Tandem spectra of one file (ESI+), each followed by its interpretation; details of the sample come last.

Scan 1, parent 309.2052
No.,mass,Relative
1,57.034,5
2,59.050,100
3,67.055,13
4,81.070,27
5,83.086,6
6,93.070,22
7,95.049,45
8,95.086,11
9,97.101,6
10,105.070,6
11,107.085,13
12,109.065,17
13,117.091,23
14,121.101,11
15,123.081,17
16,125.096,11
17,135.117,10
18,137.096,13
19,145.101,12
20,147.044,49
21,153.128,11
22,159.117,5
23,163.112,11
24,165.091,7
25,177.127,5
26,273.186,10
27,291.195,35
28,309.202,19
The ion is C18H29O4+. Estimated probability 1.00. It comes off at 3.4 min.
Peaks: 291.195 C18H27O3+ (H2O lost) | 177.127 C12H17O+ | 165.091 C10H13O2+ | 163.112 C11H15O+ | 159.117 C12H15+ | 153.128 C10H17O+ | 147.044 C9H7O2+ | 145.101 C11H13+ | 137.096 C9H13O+ | 135.117 C10H15+ | 125.096 C8H13O+ | 123.081 C8H11O+ | 121.101 C9H13+ | 117.091 C6H13O2+ | 109.065 C7H9O+ | 107.085 C8H11+ | 105.070 C8H9+ | 97.101 C7H13+ | 95.086 C7H11+ | 95.049 C6H7O+ | 93.070 C7H9+ | 83.086 C6H11+ | 81.070 C6H9+ | 67.055 C5H7+ | 59.050 C3H7O+ | 57.034 C3H5O+

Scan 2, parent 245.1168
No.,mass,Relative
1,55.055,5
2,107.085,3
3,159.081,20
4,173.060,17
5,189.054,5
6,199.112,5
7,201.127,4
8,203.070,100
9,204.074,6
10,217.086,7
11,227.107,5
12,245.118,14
The ion is C15H17O3+. Estimated probability 1.00. It comes off at 3.6 min.
Peaks: 245.118 precursor | 227.107 C15H15O2+ (H2O lost) | 217.086 C13H13O3+ (C2H4 lost) | 203.070 C12H11O3+ (C3H6 lost) | 199.112 C14H15O+ (CH2O2 lost) | 189.054 C11H9O3+ (C4H8 lost) | 173.060 C11H9O2+ (C4H8O lost) | 159.081 C11H11O+ (C4H6O2 lost) | 55.055 C4H7+

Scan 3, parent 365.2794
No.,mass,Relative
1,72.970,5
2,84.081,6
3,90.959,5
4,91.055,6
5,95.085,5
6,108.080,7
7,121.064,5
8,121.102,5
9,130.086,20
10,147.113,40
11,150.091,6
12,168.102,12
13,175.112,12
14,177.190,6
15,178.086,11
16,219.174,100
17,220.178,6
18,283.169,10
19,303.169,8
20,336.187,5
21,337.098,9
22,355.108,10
Ion C21H37N2O3+, likely [M+H]+ of C21H36N2O3; structure open. Estimated probability 0.93. It comes off at 3.7 min.
Structure candidates for C21H36N2O3 [M+H]+, most likely first: CC(C)(C)c1cc(CNCCCCC(N)C(=O)O)cc(C(C)(C)C)c1O (in silico): 0.20 | none of these: 0.80
Peaks: 219.174 C15H23O+ | 178.086 C10H12NO2+ | 175.112 C12H15O+ | 168.102 C9H14NO2+ | 150.091 C9H12NO+ | 147.113 C6H15N2O2+ | 130.086 C6H12NO2+ | 121.102 C9H13+ | 121.064 C8H9O+ | 108.080 C7H10N+ | 95.085 C7H11+ | 91.055 C7H7+ | 84.081 C5H10N+

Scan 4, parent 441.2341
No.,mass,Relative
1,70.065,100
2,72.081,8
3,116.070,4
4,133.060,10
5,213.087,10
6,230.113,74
Ion C20H33N4O7+, likely [M+H]+ of C20H32N4O7; structure open. Estimated probability 0.98. It comes off at 3.7 min.
Peaks: 230.113 C9H16N3O4+ | 213.087 C9H13N2O4+ | 133.060 C4H9N2O3+ | 72.081 C4H10N+ | 70.065 C4H8N+

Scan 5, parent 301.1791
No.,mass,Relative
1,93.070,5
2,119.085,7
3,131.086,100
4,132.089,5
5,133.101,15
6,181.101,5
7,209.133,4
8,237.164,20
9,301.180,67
Level 4: C19H25O3+. It comes off at 3.8 min.
Peaks: 301.180 precursor | 237.164 C18H21+ (CH2O2 + H2O lost) | 209.133 C16H17+ (C3H8O3 lost) | 181.101 C14H13+ | 133.101 C10H13+ | 131.086 C10H11+ | 119.085 C9H11+ | 93.070 C7H9+

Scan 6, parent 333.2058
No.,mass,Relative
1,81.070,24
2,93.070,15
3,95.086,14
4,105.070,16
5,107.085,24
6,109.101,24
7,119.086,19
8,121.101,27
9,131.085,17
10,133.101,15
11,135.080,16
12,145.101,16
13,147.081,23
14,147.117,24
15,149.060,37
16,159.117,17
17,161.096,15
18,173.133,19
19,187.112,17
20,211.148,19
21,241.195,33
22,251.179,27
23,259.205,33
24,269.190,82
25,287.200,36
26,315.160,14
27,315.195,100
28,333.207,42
Level 3: related to the [M+H-H2O]+ ion of 12,15-dihydroxy-7-methyl-8-oxabicyclo[11.3.0]hexadeca-2,10-dien-9-one, CC1CCCC=CC2CC(O)CC2C(O)C=CC(=O)O1, with +C4H6O (+70.0419 Da). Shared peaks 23, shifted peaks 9. Ion formula C20H29O4+. The link is tentative. It comes off at 3.8 min.
Peaks: 333.207 precursor | 315.195 C20H27O3+ (H2O lost) | 287.200 C19H27O2+ (CH2O2 lost) | 269.190 C19H25O+ (CH2O2 + H2O lost) | 259.205 C18H27O+ (C2H2O3 lost) | 187.112 C13H15O+ | 173.133 C13H17+ | 161.096 C11H13O+ | 159.117 C12H15+ | 149.060 C9H9O2+ | 147.117 C11H15+ | 147.081 C10H11O+ | 145.101 C11H13+ | 133.101 C10H13+ | 131.085 C10H11+ | 121.101 C9H13+ | 119.086 C9H11+ | 109.101 C8H13+ | 107.085 C8H11+ | 105.070 C8H9+ | 95.086 C7H11+ | 93.070 C7H9+ | 81.070 C6H9+

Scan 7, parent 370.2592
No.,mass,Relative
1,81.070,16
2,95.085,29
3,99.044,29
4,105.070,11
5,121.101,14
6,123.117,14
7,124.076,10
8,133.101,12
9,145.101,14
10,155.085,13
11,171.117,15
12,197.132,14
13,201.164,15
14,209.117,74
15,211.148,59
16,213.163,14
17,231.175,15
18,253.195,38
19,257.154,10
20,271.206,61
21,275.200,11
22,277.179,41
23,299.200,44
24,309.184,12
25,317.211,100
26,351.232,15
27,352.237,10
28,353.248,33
Ion C20H36NO5+, likely [M+NH4]+ of C20H32O5; structure open. Estimated probability 0.96. It comes off at 3.8 min.
Peaks: 317.211 C20H29O3+ (2 H2O + NH3 lost) | 299.200 C20H27O2+ (H9NO3 lost) | 277.179 C17H25O3+ (C3H11NO2 lost) | 275.200 C18H27O2+ (C2H9NO3 lost) | 271.206 C19H27O+ (CH9NO4 lost) | 257.154 C17H21O2+ | 253.195 C19H25+ | 209.117 C12H17O3+ | 201.164 C15H21+ | 197.132 C15H17+ | 171.117 C13H15+ | 155.085 C12H11+ | 145.101 C11H13+ | 133.101 C10H13+ | 123.117 C9H15+ | 121.101 C9H13+ | 105.070 C8H9+ | 99.044 C5H7O2+ | 95.085 C7H11+ | 81.070 C6H9+

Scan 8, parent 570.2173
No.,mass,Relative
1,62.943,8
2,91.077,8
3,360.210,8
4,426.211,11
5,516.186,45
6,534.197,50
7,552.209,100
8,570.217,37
Level 4: C26H35NO13 | [M+H]+. It comes off at 3.8 min.
Peaks: 570.217 precursor | 552.209 C26H34NO12+ (H2O lost) | 534.197 C26H32NO11+ (2 H2O lost) | 516.186 C26H30NO10+ (3 H2O lost)

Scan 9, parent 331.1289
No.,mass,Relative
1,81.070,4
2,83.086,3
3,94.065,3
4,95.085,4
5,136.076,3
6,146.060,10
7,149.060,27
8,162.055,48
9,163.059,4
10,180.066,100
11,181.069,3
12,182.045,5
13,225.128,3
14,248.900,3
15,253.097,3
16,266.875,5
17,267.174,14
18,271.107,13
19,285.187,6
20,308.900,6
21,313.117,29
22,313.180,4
Ion C17H19N2O5+, likely [M+H]+ of C17H18N2O5; structure open. Estimated probability 0.83. It comes off at 3.9 min.
Peaks: 313.117 C17H17N2O4+ (H2O lost) | 271.107 C15H15N2O3+ (C2H4O2 lost) | 182.045 C8H8NO4+ | 180.066 C9H10NO3+ | 162.055 C9H8NO2+ | 149.060 C9H9O2+ | 146.060 C9H8NO+ | 95.085 C7H11+ | 81.070 C6H9+

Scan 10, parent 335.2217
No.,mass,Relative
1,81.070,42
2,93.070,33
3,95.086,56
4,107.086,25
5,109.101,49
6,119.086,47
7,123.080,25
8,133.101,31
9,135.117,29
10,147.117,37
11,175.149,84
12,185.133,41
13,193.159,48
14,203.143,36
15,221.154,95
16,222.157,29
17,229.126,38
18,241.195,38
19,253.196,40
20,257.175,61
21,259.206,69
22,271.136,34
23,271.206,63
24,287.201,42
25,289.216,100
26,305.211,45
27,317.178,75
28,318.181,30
The ion is C20H31O4+. Estimated probability 1.00. It comes off at 4.0 min.
Peaks: 305.211 C19H29O3+ (CH2O lost) | 289.216 C19H29O2+ (CH2O2 lost) | 287.201 C19H27O2+ (CH4O2 lost) | 271.206 C19H27O+ (CH2O2 + H2O lost) | 259.206 C18H27O+ (C2H4O3 lost) | 257.175 C14H25O4+ (C6H6 lost) | 241.195 C18H25+ (C2H6O4 lost) | 221.154 C14H21O2+ | 203.143 C14H19O+ | 193.159 C13H21O+ | 185.133 C14H17+ | 175.149 C13H19+ | 147.117 C11H15+ | 135.117 C10H15+ | 133.101 C10H13+ | 123.080 C8H11O+ | 119.086 C9H11+ | 109.101 C8H13+ | 107.086 C8H11+ | 95.086 C7H11+ | 93.070 C7H9+ | 81.070 C6H9+

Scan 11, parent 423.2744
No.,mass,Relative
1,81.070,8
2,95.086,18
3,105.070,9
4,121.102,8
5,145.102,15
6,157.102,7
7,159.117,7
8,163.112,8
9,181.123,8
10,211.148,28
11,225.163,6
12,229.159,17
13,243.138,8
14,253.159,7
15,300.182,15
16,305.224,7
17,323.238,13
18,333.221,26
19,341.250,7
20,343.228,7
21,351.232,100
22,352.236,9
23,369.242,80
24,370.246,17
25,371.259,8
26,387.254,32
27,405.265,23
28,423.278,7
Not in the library, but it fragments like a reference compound (CCC(CO)OC(=O)CCC(C)C1CCC2C3C(=O)CC4CC(O)CCC4(C)C3CC(=O)C12C) offset by -54.0470 = -C4H6. 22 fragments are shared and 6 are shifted. Ion C24H39O6+, neutral C24H38O6. The scaffold is a hypothesis. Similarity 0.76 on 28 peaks. It comes off at 4.0 min.
Peaks: 423.278 precursor | 405.265 C24H37O5+ (H2O lost) | 387.254 C24H35O4+ (2 H2O lost) | 369.242 C24H33O3+ (3 H2O lost) | 351.232 C24H31O2+ (H8O4 lost) | 333.221 C24H29O+ (H10O5 lost) | 323.238 C23H31O+ | 229.159 C16H21O+ | 211.148 C16H19+ | 163.112 C11H15O+ | 159.117 C12H15+ | 157.102 C12H13+ | 145.102 C11H13+ | 105.070 C8H9+ | 95.086 C7H11+

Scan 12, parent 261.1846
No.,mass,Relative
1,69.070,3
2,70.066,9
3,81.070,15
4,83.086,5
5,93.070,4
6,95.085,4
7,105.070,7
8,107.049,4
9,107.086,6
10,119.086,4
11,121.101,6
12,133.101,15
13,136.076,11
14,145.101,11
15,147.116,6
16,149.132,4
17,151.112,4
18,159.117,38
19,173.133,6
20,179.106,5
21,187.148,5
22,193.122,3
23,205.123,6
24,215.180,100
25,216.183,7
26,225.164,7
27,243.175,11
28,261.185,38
The ion is C17H25O2+. Estimated probability 1.00. It comes off at 4.1 min.
Peaks: 261.185 precursor | 243.175 C17H23O+ (H2O lost) | 225.164 C17H21+ (2 H2O lost) | 215.180 C16H23+ (CH2O2 lost) | 205.123 C13H17O2+ (C4H8 lost) | 187.148 C14H19+ (C3H6O2 lost) | 179.106 C11H15O2+ (C6H10 lost) | 173.133 C13H17+ (C4H8O2 lost) | 159.117 C12H15+ | 151.112 C10H15O+ | 149.132 C11H17+ | 147.116 C11H15+ | 145.101 C11H13+ | 133.101 C10H13+ | 121.101 C9H13+ | 107.086 C8H11+ | 107.049 C7H7O+ | 105.070 C8H9+ | 95.085 C7H11+ | 83.086 C6H11+ | 81.070 C6H9+

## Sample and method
Species: Mus musculus
MS platform: Q Exactive
Preparation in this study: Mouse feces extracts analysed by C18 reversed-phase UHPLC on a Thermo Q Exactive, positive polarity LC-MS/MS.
Material: feces
Medium: high-fat diet
Genotype: wild type
Title: SEED - Fpr1
